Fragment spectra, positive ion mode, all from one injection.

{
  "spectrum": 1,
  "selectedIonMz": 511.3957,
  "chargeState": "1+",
  "data": [[353.2153, 0.007], [399.2712, 0.170, "C20H40NaO6+"], [400.2746, 0.033], [511.3961, 1.000, "C28H56NaO6+ precursor"]]
}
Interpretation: The ion is C28H56NaO6+. Retention 1280 s.

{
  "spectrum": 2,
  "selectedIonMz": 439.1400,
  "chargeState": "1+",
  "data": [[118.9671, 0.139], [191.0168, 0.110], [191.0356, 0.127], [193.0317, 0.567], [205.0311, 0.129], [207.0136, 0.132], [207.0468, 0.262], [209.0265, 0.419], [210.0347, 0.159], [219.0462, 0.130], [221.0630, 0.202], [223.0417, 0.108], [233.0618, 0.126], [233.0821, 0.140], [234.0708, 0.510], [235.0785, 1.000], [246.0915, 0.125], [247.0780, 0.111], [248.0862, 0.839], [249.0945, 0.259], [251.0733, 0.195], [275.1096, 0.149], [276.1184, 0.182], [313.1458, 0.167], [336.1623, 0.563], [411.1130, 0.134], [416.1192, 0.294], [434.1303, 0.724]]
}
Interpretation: No annotation. Retention 1496 s.

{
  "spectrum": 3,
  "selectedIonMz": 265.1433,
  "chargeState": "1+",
  "data": [[57.0696, 0.230, "C4H9+"], [85.9882, 0.230], [100.9026, 0.311], [117.0919, 0.227], [122.0704, 0.459], [135.0798, 0.240, "C9H11O+"], [149.0232, 1.000, "C8H5O3+"], [149.0953, 0.596, "C10H13O+"], [153.0537, 0.313, "C8H9O3+"], [161.0952, 0.235, "C11H13O+"], [163.0376, 0.565], [163.0750, 0.273, "C10H11O2+"], [163.1116, 0.397, "C11H15O+"], [173.0954, 0.248, "C12H13O+ (loss of C3H8O3)"], [177.0905, 0.270, "C11H13O2+ (loss of C4H8O2)"], [187.1101, 0.239], [191.0686, 0.396], [191.1072, 0.384, "C12H15O2+ (loss of C3H6O2)"], [193.0494, 0.398, "C10H9O4+ (loss of C5H12)"], [201.1254, 0.234], [205.0854, 0.354, "C12H13O3+ (loss of C3H8O)"], [205.1216, 0.474, "C13H17O2+ (loss of C2H4O2)"], [207.0635, 0.486], [209.1165, 0.677, "C12H17O3+ (loss of C3H4O)"], [219.1004, 0.369, "C13H15O3+ (loss of C2H6O)"], [219.1371, 0.490, "C14H19O2+ (loss of CH2O2)"], [221.0432, 0.339], [247.1315, 0.405, "C15H19O3+ (loss of H2O)"]]
}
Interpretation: The ion is C15H21O4+. Retention 1527 s.

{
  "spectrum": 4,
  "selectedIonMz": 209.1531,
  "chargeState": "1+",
  "data": [[67.0539, 0.080, "C5H7+"], [79.0540, 0.065, "C6H7+"], [81.0695, 0.512, "C6H9+"], [83.0851, 0.066, "C6H11+"], [91.0538, 0.050, "C7H7+"], [93.0695, 0.157, "C7H9+"], [95.0852, 0.628, "C7H11+"], [97.0644, 0.119, "C6H9O+"], [105.0697, 0.049, "C8H9+"], [107.0852, 0.318, "C8H11+"], [109.0645, 0.055, "C7H9O+"], [109.1008, 0.184, "C8H13+"], [111.0802, 0.061, "C7H11O+ (loss of C6H10O)"], [119.0850, 0.047, "C9H11+ (loss of C4H10O2)"], [121.1009, 0.105, "C9H13+ (loss of C4H8O2)"], [131.0853, 0.158, "C10H11+ (loss of C3H10O2)"], [133.1011, 0.094, "C10H13+ (loss of C3H8O2)"], [135.0803, 0.075, "C9H11O+ (loss of C4H10O)"], [145.1007, 0.065, "C11H13+ (loss of C2H8O2)"], [147.1166, 0.132, "C11H15+ (loss of C2H6O2)"], [149.0956, 0.081, "C10H13O+ (loss of C3H8O)"], [149.1322, 0.326, "C11H17+ (loss of C2H4O2)"], [163.1479, 0.161, "C12H19+ (loss of CH2O2)"], [173.1322, 0.406, "C13H17+ (loss of 2 H2O)"], [174.1356, 0.061], [191.1427, 0.274, "C13H19O+ (loss of H2O)"], [192.1461, 0.059], [209.1529, 1.000, "C13H21O2+ precursor"]]
}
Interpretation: The ion is C13H21O2+. Retention 1272 s.

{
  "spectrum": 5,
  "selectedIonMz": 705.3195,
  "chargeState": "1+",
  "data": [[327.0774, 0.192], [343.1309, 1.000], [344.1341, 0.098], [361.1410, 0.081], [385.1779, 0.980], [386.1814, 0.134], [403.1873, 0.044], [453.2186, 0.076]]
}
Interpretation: Level 4: C37H42F2N6O6 | [M+H]+. Retention 1489 s.

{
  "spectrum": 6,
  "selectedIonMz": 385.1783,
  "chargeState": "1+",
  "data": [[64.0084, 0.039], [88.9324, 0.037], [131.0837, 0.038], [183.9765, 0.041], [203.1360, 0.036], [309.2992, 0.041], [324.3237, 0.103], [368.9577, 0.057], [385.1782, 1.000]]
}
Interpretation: Not annotated. Retention 1493 s.

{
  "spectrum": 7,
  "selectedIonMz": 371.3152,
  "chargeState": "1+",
  "data": [[57.0699, 0.040, "C4H9+"], [60.0069, 0.030], [60.0617, 0.039], [71.0854, 0.121, "C5H11+"], [76.9038, 0.034], [77.9858, 0.030], [89.0595, 0.048], [101.0594, 0.552, "C5H9O2+"], [102.9938, 0.031], [111.0437, 0.170, "C6H7O2+"], [129.0546, 0.886, "C6H9O3+"], [147.0650, 1.000, "C6H11O4+"], [166.0146, 0.033], [197.0762, 0.034], [214.9336, 0.033], [255.0843, 0.165], [329.1931, 0.103]]
}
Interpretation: Level 3: C22H42O4 | [M+H]+ | Di(2-ethylhexyl) adipate or isomer | CCCCC(CC)COC(=O)CCCCC(=O)OCC(CC)CCCC. Retention 1324 s.

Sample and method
Source given for the study: environmental samples
Instrument: Q Exactive
Preparation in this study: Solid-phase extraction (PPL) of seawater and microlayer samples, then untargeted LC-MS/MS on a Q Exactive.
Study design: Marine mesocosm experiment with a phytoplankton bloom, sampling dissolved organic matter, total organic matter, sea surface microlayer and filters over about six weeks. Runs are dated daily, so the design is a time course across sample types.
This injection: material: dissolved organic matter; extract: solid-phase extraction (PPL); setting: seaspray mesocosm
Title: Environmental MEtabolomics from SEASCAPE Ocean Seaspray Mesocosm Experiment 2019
